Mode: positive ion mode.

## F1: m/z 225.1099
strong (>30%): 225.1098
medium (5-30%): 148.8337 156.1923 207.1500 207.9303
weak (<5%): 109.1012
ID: No confident match or formula. It comes off at 154 s.

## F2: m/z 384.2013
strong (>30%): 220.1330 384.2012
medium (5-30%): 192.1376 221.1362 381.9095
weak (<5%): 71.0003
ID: Unknown. It comes off at 157 s.

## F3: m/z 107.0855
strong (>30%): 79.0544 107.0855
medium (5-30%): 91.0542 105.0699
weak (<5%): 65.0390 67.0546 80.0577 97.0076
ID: Ion formula C8H11+; adduct and structure open. It comes off at 154 s.
Peaks:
- 79.0544: C6H7+ (C2H4 lost)
- 91.0542: C7H7+ (CH4 lost)
- 107.0855: C8H11+ precursor

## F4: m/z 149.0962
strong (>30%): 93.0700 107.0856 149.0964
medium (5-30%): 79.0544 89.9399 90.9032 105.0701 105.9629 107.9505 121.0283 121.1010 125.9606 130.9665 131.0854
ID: Ion formula C10H13O+; adduct and structure open. It comes off at 155 s.
Peaks:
- 79.0544: C6H7+ (C4H6O lost)
- 93.0700: C7H9+ (C3H4O lost)
- 105.0701: C8H9+ (C2H4O lost)
- 107.0856: C8H11+ (C2H2O lost)
- 121.1010: C9H13+ (CO lost)
- 131.0854: C10H11+ (H2O lost)
- 149.0964: C10H13O+ precursor
Ranked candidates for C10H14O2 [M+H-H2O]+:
- 4-cyclohexa-1,5-dien-1-ylbutanoic acid, O=C(O)CCCC1=CCCC=C1: 0.04
- not listed: 0.96

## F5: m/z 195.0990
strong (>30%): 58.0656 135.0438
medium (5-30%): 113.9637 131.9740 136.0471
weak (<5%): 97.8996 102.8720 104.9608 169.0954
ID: Unassigned. It comes off at 159 s.

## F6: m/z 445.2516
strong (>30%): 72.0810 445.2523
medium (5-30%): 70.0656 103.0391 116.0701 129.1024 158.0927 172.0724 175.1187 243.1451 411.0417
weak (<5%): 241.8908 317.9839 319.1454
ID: Likely formula C17H32N8O6 ([M+H]+, ion C17H33N8O6+). Class: Polypeptides. It comes off at 158 s.
Peaks:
- 70.0656: C4H8N+
- 72.0810: C4H10N+
- 103.0391: C4H7O3+
- 116.0701: C5H10NO2+
- 129.1024: C6H13N2O+
- 158.0927: C6H12N3O2+
- 172.0724: C6H10N3O3+
- 175.1187: C6H15N4O2+
- 243.1451: C10H19N4O3+
- 445.2523: C17H33N8O6+ precursor

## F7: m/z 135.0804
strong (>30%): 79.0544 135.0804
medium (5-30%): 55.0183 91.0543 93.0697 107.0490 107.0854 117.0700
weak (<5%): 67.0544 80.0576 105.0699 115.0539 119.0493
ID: Ion formula C9H11O+; adduct and structure open. It comes off at 154 s.
Peaks:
- 55.0183: C3H3O+ (C6H8 lost)
- 79.0544: C6H7+ (C3H4O lost)
- 91.0543: C7H7+ (C2H4O lost)
- 93.0697: C7H9+ (C2H2O lost)
- 107.0490: C7H7O+ (C2H4 lost)
- 107.0854: C8H11+ (CO lost)
- 117.0700: C9H9+ (H2O lost)
- 135.0804: C9H11O+ precursor
Ranked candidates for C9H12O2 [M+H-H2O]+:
- 3a-hydroxy-5,6,7,7a-tetrahydro-4H-inden-1-one, O=C1C=CC2(O)CCCCC12: 0.05
- 7-hydroxy-3a,4,5,6,7,7a-hexahydroinden-1-one, O=C1C=CC2CCCC(O)C12: 0.03
- 3-(cyclohexen-1-yl)prop-2-enoic acid, O=C(O)C=CC1=CCCCC1: 0.03
- not listed: 0.89

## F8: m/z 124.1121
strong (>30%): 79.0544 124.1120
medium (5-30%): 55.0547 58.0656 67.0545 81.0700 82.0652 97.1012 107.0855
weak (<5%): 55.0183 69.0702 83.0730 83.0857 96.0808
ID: Ion formula C8H14N+; adduct and structure open. It comes off at 154 s.
Peaks:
- 55.0547: C4H7+ (C4H7N lost)
- 58.0656: C3H8N+ (C5H6 lost)
- 67.0545: C5H7+ (C3H7N lost)
- 69.0702: C5H9+ (C3H5N lost)
- 79.0544: C6H7+ (C2H7N lost)
- 81.0700: C6H9+ (C2H5N lost)
- 82.0652: C5H8N+ (C3H6 lost)
- 83.0857: C6H11+ (C2H3N lost)
- 96.0808: C6H10N+ (C2H4 lost)
- 97.1012: C7H13+ (HCN lost)
- 107.0855: C8H11+ (NH3 lost)
- 124.1120: C8H14N+ precursor

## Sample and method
Sample origin: Mus musculus
Mass spectrometer: Q Exactive
Preparation in this study: Plasma extracted with 80% methanol, lyophilized, resuspended in 50% methanol; 5 µL injected on C18 reverse-phase UHPLC, Q Exactive, positive mode, data-dependent MS/MS.
Strain: C57BL/6N
Time: day 64
Method: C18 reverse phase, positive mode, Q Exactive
Setting: chronic disruption of rhythms
Latitude and longitude as deposited: 40.10 N, 107.25 W
Treatment: vehicle (borate-buffered saline)
Social defeat: yes
Material: blood plasma
Study: ONR Primary - plasma
